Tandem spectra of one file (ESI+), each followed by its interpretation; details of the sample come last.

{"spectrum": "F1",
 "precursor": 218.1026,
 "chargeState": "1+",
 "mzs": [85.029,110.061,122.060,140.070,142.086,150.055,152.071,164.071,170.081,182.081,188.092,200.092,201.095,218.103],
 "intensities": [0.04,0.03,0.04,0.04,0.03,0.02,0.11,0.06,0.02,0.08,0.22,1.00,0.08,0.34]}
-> Likely formula C9H15NO5 ([M+H]+, ion C9H16NO5+). Estimated probability 0.72. Eluted at 1.4 min.
Peak assignments: 85.029: C4H5O2+; 122.060: C7H8NO+; 140.070: C7H10NO2+; 152.071: C8H10NO2+; 164.071: C9H10NO2+; 182.081: C9H12NO3+; 188.092: C8H14NO4+; 200.092: C9H14NO4+; 218.103: C9H16NO5+ precursor
Possible structures for C9H15NO5 [M+H]+ (probability): 0.20 COC1=C(NCO)CC(O)(CO)CC1=O (in silico); 0.05 O=C1CCC2(CO)C(O)C(O)C(O)CN12; 0.75 none of these

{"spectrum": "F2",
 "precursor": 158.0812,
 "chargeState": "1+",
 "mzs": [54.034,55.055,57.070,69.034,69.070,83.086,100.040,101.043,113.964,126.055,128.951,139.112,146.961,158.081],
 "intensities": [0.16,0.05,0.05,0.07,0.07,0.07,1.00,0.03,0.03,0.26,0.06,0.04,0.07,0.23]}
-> The ion is C7H12NO3+. Estimated probability 0.99. Eluted at 1.4 min.
Peak assignments: 54.034: C3H4N+; 55.055: C4H7+; 57.070: C4H9+; 69.034: C4H5O+; 69.070: C5H9+; 83.086: C6H11+; 100.040: C4H6NO2+; 126.055: C6H8NO2+; 158.081: C7H12NO3+ precursor
Possible structures for C7H11NO3 [M+H]+ (probability): 0.07 COCCOC(=O)CCC#N (in silico); 0.03 1-(1-methoxyethyl)pyrrole-2,5-diol, COC(C)n1c(O)ccc1O; 0.90 none of these

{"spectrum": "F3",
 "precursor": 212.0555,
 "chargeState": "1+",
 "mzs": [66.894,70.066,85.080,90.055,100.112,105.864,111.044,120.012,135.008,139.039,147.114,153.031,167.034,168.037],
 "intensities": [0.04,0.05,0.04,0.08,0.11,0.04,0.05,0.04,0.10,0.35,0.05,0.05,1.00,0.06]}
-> The ion is C9H10NO5+. Estimated probability 1.00. Eluted at 1.4 min.
Peak assignments: 111.044: C6H7O2+; 139.039: C7H7O3+; 167.034: C8H7O4+

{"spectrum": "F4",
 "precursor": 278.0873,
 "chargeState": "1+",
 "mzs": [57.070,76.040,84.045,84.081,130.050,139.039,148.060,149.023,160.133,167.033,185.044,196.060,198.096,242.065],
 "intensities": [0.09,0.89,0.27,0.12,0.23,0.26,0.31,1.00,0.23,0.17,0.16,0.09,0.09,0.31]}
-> Likely formula C10H15NO8 ([M+H]+, ion C10H16NO8+). Likely class: Carboxylic acids and derivatives. Estimated probability 0.94. Eluted at 1.4 min.
Peak assignments: 57.070: C4H9+; 76.040: C2H6NO2+; 84.045: C4H6NO+; 84.081: C5H10N+; 130.050: C5H8NO3+; 139.039: C7H7O3+; 148.060: C5H10NO4+; 149.023: C8H5O3+; 167.033: C8H7O4+; 185.044: C8H9O5+; 196.060: C9H10NO4+

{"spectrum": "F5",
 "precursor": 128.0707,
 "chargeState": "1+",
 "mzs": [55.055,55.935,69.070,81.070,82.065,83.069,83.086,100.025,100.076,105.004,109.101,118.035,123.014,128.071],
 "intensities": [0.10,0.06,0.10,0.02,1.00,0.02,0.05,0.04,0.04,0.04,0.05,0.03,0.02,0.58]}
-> The ion is C6H10NO2+. Likely class: Carboxylic acids and derivatives. Estimated probability 0.99. Eluted at 1.4 min.
Peak assignments: 55.055: C4H7+; 69.070: C5H9+; 82.065: C5H8N+; 100.076: C5H10NO+; 128.071: C6H10NO2+ precursor
Possible structures for C6H9NO2 [M+H]+ (probability): 0.14 2,3,4,5-tetrahydropyridine-2-carboxylic acid, O=C(O)C1CCCC=N1; 0.13 4-methyl-2,3-dihydro-1H-pyrrole-2-carboxylic acid, CC1=CNC(C(=O)O)C1; 0.73 none of these

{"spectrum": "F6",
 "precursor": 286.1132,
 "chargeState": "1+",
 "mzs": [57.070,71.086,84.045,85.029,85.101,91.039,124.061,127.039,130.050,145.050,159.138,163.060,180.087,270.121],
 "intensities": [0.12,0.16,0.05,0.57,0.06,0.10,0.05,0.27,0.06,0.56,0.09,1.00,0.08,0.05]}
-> Likely formula C9H16O9 ([M+NH4]+, ion C9H20NO9+). Estimated probability 0.94. Eluted at 1.5 min.
Peak assignments: 57.070: C4H9+; 71.086: C5H11+; 85.029: C4H5O2+; 85.101: C6H13+; 91.039: C3H7O3+; 127.039: C6H7O3+; 145.050: C6H9O4+; 163.060: C6H11O5+; 180.087: C6H14NO5+

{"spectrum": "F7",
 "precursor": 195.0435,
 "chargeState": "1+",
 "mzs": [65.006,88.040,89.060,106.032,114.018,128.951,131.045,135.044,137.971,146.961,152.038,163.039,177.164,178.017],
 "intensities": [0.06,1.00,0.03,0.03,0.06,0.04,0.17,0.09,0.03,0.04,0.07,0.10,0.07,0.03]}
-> Likely formula C5H10N2O4S ([M+H]+, ion C5H11N2O4S+). Likely class: Carboxylic acids and derivatives. Estimated probability 0.99. Eluted at 1.6 min.
Peak assignments: 65.006: CH5OS+; 88.040: C3H6NO2+; 114.018: C4H4NO3+; 131.045: C4H7N2O3+; 152.038: C4H10NO3S+
Possible structures for C5H10N2O4S [M+H]+ (probability): 0.23 C[S+]([O-])CC(NC(N)=O)C(=O)O (in silico); 0.77 none of these

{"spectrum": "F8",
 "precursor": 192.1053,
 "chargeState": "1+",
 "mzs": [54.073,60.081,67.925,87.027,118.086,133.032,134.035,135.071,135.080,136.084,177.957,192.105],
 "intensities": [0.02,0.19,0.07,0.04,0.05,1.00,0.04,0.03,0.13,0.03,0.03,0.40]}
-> The ion is C8H18NO2S+. Estimated probability 0.97. Eluted at 1.6 min.
Peak assignments: 60.081: C3H10N+; 87.027: C4H7S+; 118.086: C5H12NO2+; 133.032: C5H9O2S+; 192.105: C8H18NO2S+ precursor
Possible structures for C8H18NO2S [M]+ (probability): 0.48 [(1S)-1-carboxy-3-methylsulfanylpropyl]-trimethylazanium, CSCCC(C(=O)O)[N+](C)(C)C; 0.52 none of these

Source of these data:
Organism: Pavona decussata
Instrument: ThermoTM Q-ExactiveTM mass spectrometer
Study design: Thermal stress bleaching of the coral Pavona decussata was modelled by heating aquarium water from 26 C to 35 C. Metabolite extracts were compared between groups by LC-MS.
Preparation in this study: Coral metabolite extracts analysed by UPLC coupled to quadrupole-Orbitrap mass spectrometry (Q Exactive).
Material: coral
Data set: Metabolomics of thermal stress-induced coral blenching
